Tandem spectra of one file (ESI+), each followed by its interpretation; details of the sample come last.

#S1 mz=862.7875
862.7870 : 45 (precursor) | 604.5381 : 83 | 603.5347 : 388 (C39H71O4+) | 591.5353 : 145 (C38H71O4+) | 590.5236 : 115 |
589.5190 : 469 (C38H69O4+) | 577.5191 : 202 (C37H69O4+) | 576.5075 : 95 | 575.5036 : 369 (C37H67O4+) | 566.5237 : 66 |
565.5195 : 325 (C36H69O4+) | 564.5071 : 217 | 563.5037 : 999 (C36H67O4+) | 265.2526 : 85 (C18H33O+) | 239.2371 : 34 |
165.1640 : 38 | 151.1479 : 41 (C11H19+) | 149.1325 : 63 (C11H17+) | 137.1326 : 78 (C10H17+) | 135.1169 : 160 (C10H15+) |
123.1171 : 167 (C9H15+) | 121.1014 : 205 (C9H13+) | 111.1173 : 114 (C8H15+) | 109.1016 : 435 (C8H13+) | 107.0860 : 101 (C8H11+) |
97.1017 : 311 (C7H13+) | 96.0893 : 33 | 95.0861 : 835 (C7H11+) | 93.0704 : 166 (C7H9+) | 85.1018 : 191 (C6H13+) |
83.0862 : 416 (C6H11+) | 81.0705 : 685 (C6H9+) | 79.0550 : 120 (C6H7+) | 71.0863 : 300 (C5H11+) | 69.0706 : 458 (C5H9+) |
67.0550 : 471 (C5H7+)
triacylglycerol; TG 51:2; C54H100O6; [M+NH4]+. Only the total of carbons and double bonds is known. tR 13.1 min.

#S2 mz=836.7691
591.5347 : 105 (C38H71O4+) | 578.5227 : 164 | 577.5189 : 679 (C37H69O4+) | 566.5206 : 38 | 565.5185 : 167 (C36H69O4+) |
564.5065 : 222 | 563.5034 : 999 (C36H67O4+) | 551.5045 : 100 (C35H67O4+) | 550.4906 : 54 | 549.4876 : 231 (C35H65O4+) |
538.4909 : 214 | 537.4879 : 867 (C34H65O4+) | 535.4699 : 49 | 265.2529 : 72 (C18H33O+) | 239.2369 : 59 (C16H31O+) |
225.2220 : 39 | 151.1483 : 67 (C11H19+) | 149.1326 : 54 (C11H17+) | 137.1324 : 90 (C10H17+) | 135.1170 : 127 (C10H15+) |
123.1171 : 163 (C9H15+) | 121.1014 : 154 (C9H13+) | 111.1173 : 108 (C8H15+) | 109.1016 : 484 (C8H13+) | 107.0858 : 59 (C8H11+) |
97.1017 : 300 (C7H13+) | 95.0860 : 830 (C7H11+) | 93.0704 : 126 (C7H9+) | 85.1018 : 333 (C6H13+) | 83.0862 : 457 (C6H11+) |
81.0705 : 652 (C6H9+) | 79.0550 : 74 (C6H7+) | 71.0863 : 522 (C5H11+) | 69.0706 : 478 (C5H9+) | 67.0550 : 412 (C5H7+) |
59.0612 : 150
Level 3: TG 49:1 | C52H98O6 | [M+NH4]+. tR 13.1 min.

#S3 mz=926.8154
926.8084 : 114 | 909.7947 : 179 (C59H105O6+ (NH3 lost)) | 653.5504 : 293 (C43H73O4+) | 629.5480 : 117 (C41H73O4+) | 628.5400 : 138 |
627.5334 : 629 (C41H71O4+) | 625.5166 : 129 | 605.5453 : 109 | 604.5356 : 187 | 603.5349 : 999 (C39H71O4+) |
577.5176 : 413 (C37H69O4+) | 339.2894 : 221 (C21H39O3+) | 315.2675 : 107 (C22H35O+) | 289.2535 : 145 (C20H33O+) | 271.2425 : 146 (C20H31+) |
145.1014 : 118 (C11H13+) | 135.1170 : 250 (C10H15+) | 133.1011 : 183 (C10H13+) | 131.0859 : 128 (C10H11+) | 123.1170 : 174 (C9H15+) |
121.1015 : 423 (C9H13+) | 119.0860 : 144 (C9H11+) | 109.1015 : 380 (C8H13+) | 107.0860 : 272 (C8H11+) | 105.0703 : 124 (C8H9+) |
97.1016 : 239 (C7H13+) | 95.0861 : 747 (C7H11+) | 93.0705 : 425 (C7H9+) | 91.0549 : 275 (C7H7+) | 85.1018 : 124 (C6H13+) |
83.0862 : 412 (C6H11+) | 81.0706 : 741 (C6H9+) | 79.0550 : 366 (C6H7+) | 71.0863 : 230 (C5H11+) | 69.0707 : 425 (C5H9+) |
67.0550 : 529 (C5H7+)
Level 3: TG 56:5 | C59H104O6 | [M+NH4]+. Only the total of carbons and double bonds is known. tR 13.1 min.

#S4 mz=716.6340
370.3552 : 188 | 369.3517 : 999 (C27H45+) | 287.2734 : 27 | 259.2425 : 31 | 257.2267 : 27 |
243.2110 : 47 (C18H27+) | 233.2256 : 34 | 229.1945 : 27 | 215.1793 : 54 (C16H23+) | 203.1797 : 35 |
201.1638 : 31 | 189.1640 : 50 (C14H21+) | 175.1483 : 82 (C13H19+) | 163.1482 : 29 | 161.1326 : 193 (C12H17+) |
149.1327 : 74 (C11H17+) | 147.1170 : 252 (C11H15+) | 137.1325 : 26 | 135.1170 : 149 (C10H15+) | 133.1014 : 58 (C10H13+) |
123.1171 : 63 (C9H15+) | 121.1015 : 81 (C9H13+) | 119.0860 : 51 (C9H11+) | 111.1172 : 50 (C8H15+) | 109.1016 : 160 (C8H13+) |
107.0860 : 56 (C8H11+) | 105.0704 : 57 (C8H9+) | 97.1017 : 59 (C7H13+) | 95.0860 : 164 (C7H11+) | 93.0703 : 48 (C7H9+) |
83.0862 : 90 (C6H11+) | 81.0706 : 144 (C6H9+) | 71.0863 : 57 (C5H11+) | 69.0706 : 71 (C5H9+) | 67.0551 : 46 (C5H7+) |
57.0707 : 30
Lipid: CE 22:5 (C49H78O2, [M+NH4]+). tR 13.1 min.

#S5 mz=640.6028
370.3554 : 168 | 369.3516 : 999 (C27H45+) | 287.2729 : 30 | 259.2424 : 46 (C19H31+) | 257.2266 : 29 |
243.2106 : 43 (C18H27+) | 233.2268 : 35 | 217.1948 : 24 | 215.1792 : 52 (C16H23+) | 203.1795 : 44 (C15H23+) |
189.1631 : 47 (C14H21+) | 175.1481 : 92 (C13H19+) | 163.1483 : 32 | 161.1325 : 186 (C12H17+) | 159.1167 : 23 |
149.1326 : 81 (C11H17+) | 147.1169 : 233 (C11H15+) | 135.1170 : 159 (C10H15+) | 133.1014 : 61 (C10H13+) | 123.1172 : 62 (C9H15+) |
121.1014 : 71 (C9H13+) | 119.0858 : 63 (C9H11+) | 111.1171 : 34 | 109.1016 : 171 (C8H13+) | 107.0859 : 55 (C8H11+) |
105.0704 : 60 (C8H9+) | 97.1018 : 68 (C7H13+) | 95.0860 : 155 (C7H11+) | 93.0704 : 51 (C7H9+) | 83.0862 : 79 (C6H11+) |
81.0706 : 125 (C6H9+) | 71.0862 : 46 (C5H11+) | 69.0707 : 57 (C5H9+) | 67.0550 : 34 | 57.0707 : 29 |
55.0550 : 24
[M+NH4]+ of CE 16:1, C43H74O2 (rule-based lipid annotation). tR 13.2 min.

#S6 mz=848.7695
603.5340 : 78 (C39H71O4+) | 579.5344 : 68 (C37H71O4+) | 578.5226 : 37 | 577.5191 : 317 (C37H69O4+) | 576.5084 : 216 |
575.5036 : 999 (C37H67O4+) | 552.5059 : 85 | 551.5038 : 530 (C35H67O4+) | 550.4897 : 112 | 549.4880 : 472 (C35H65O4+) |
313.2747 : 49 (C19H37O3+) | 265.2535 : 38 | 263.2377 : 58 (C18H31O+) | 239.2363 : 90 (C16H31O+) | 184.0740 : 63 |
149.1329 : 42 (C11H17+) | 137.1324 : 72 (C10H17+) | 135.1167 : 114 (C10H15+) | 123.1173 : 145 (C9H15+) | 121.1014 : 154 (C9H13+) |
111.1175 : 62 (C8H15+) | 109.1017 : 303 (C8H13+) | 107.0861 : 84 (C8H11+) | 97.1018 : 200 (C7H13+) | 97.0655 : 35 |
95.0861 : 632 (C7H11+) | 93.0704 : 143 (C7H9+) | 91.0547 : 37 | 85.1019 : 238 (C6H13+) | 83.0862 : 346 (C6H11+) |
81.0706 : 542 (C6H9+) | 79.0549 : 86 (C6H7+) | 71.0863 : 359 (C5H11+) | 69.0706 : 281 (C5H9+) | 67.0550 : 389 (C5H7+) |
59.0612 : 71
[M+NH4]+ of TG 50:2, C53H98O6 (rule-based lipid annotation). Only the total of carbons and double bonds is known. tR 13.2 min.

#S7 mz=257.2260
257.2262 : 999 (precursor) | 215.1792 : 15 (C16H23+ (C3H6 lost)) | 201.1638 : 88 (C15H21+ (C4H8 lost)) | 198.1852 : 29 | 189.1636 : 15 (C14H21+ (C5H8 lost)) |
187.1483 : 41 (C14H19+ (C5H10 lost)) | 176.1515 : 14 | 175.1481 : 164 (C13H19+ (C6H10 lost)) | 173.1322 : 22 (C13H17+ (C6H12 lost)) | 163.1483 : 50 (C12H19+ (C7H10 lost)) |
162.1359 : 13 | 161.1325 : 246 (C12H17+ (C7H12 lost)) | 159.1172 : 19 (C12H15+ (C7H14 lost)) | 150.1362 : 12 | 149.1326 : 119 (C11H17+ (C8H12 lost)) |
148.1204 : 19 | 147.1169 : 228 (C11H15+ (C8H14 lost)) | 145.1013 : 23 (C11H13+ (C8H16 lost)) | 135.1169 : 171 (C10H15+ (C9H14 lost)) | 133.1015 : 74 (C10H13+ (C9H16 lost)) |
131.0859 : 16 (C10H11+ (C9H18 lost)) | 123.1170 : 49 (C9H15+ (C10H14 lost)) | 121.1014 : 89 (C9H13+ (C10H16 lost)) | 119.0860 : 50 (C9H11+ (C10H18 lost)) | 109.1016 : 147 (C8H13+ (C11H16 lost)) |
107.0859 : 90 (C8H11+ (C11H18 lost)) | 106.0655 : 12 | 105.0703 : 66 (C8H9+ (C11H20 lost)) | 95.0860 : 201 (C7H11+ (C12H18 lost)) | 93.0704 : 67 (C7H9+ (C12H20 lost)) |
91.0547 : 29 (C7H7+ (C12H22 lost)) | 83.0863 : 26 (C6H11+ (C13H18 lost)) | 81.0705 : 130 (C6H9+ (C13H20 lost)) | 79.0549 : 27 (C6H7+ (C13H22 lost)) | 69.0705 : 25 (C5H9+ (C14H20 lost)) |
67.0550 : 53 (C5H7+ (C14H22 lost))
The ion is C19H29+. Likely class: Steroids and steroid derivatives. tR 13.2 min.
Possible structures (probability): Androstane-3,17-diol, CC12CCC3C(CCC4CC(O)CCC43C)C1CCC2O as [M+H-2H2O]+, p=0.17; CC12CCCC1C1CC=C3CC(O)CCC3(C)C1CC2 as [M+H-H2O]+, p=0.09; CC12CCCC=C1CCC1C2CCC2(C)C(O)CCC12 as [M+H-H2O]+, p=0.09; other, p=0.65

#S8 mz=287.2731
287.2735 : 999 (precursor) | 231.2107 : 67 (C17H27+ (C4H8 lost)) | 217.1949 : 39 (C16H25+ (C5H10 lost)) | 205.1952 : 45 (C15H25+ (C6H10 lost)) | 203.1799 : 76 (C15H23+ (C6H12 lost)) |
191.1797 : 65 (C14H23+ (C7H12 lost)) | 189.1639 : 102 (C14H21+ (C7H14 lost)) | 179.1798 : 27 (C13H23+ (C8H12 lost)) | 177.1642 : 44 (C13H21+ (C8H14 lost)) | 176.1523 : 35 |
175.1482 : 310 (C13H19+ (C8H16 lost)) | 163.1482 : 49 (C12H19+ (C9H16 lost)) | 161.1326 : 224 (C12H17+ (C9H18 lost)) | 149.1323 : 92 (C11H17+ (C10H18 lost)) | 147.1169 : 212 (C11H15+ (C10H20 lost)) |
137.1328 : 31 (C10H17+ (C11H18 lost)) | 135.1170 : 259 (C10H15+ (C11H20 lost)) | 133.1015 : 221 (C10H13+ (C11H22 lost)) | 123.1171 : 102 (C9H15+ (C12H20 lost)) | 121.1015 : 185 (C9H13+ (C12H22 lost)) |
119.0859 : 136 (C9H11+ (C12H24 lost)) | 109.1017 : 228 (C8H13+ (C13H22 lost)) | 107.0860 : 188 (C8H11+ (C13H24 lost)) | 105.0705 : 122 (C8H9+ (C13H26 lost)) | 97.1018 : 61 (C7H13+ (C14H22 lost)) |
95.0861 : 368 (C7H11+ (C14H24 lost)) | 93.0705 : 168 (C7H9+ (C14H26 lost)) | 91.0549 : 56 (C7H7+ (C14H28 lost)) | 83.0862 : 114 (C6H11+) | 81.0706 : 266 (C6H9+) |
79.0549 : 69 (C6H7+) | 71.0863 : 87 (C5H11+) | 69.0706 : 121 (C5H9+) | 67.0550 : 89 (C5H7+) | 59.0612 : 44 |
57.0707 : 56 (C4H9+)
The ion is C21H35+. tR 13.2 min.

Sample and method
Organism: Homo sapiens
Material: plasma
Extract: chloroform/methanol (2:1)
Dataset: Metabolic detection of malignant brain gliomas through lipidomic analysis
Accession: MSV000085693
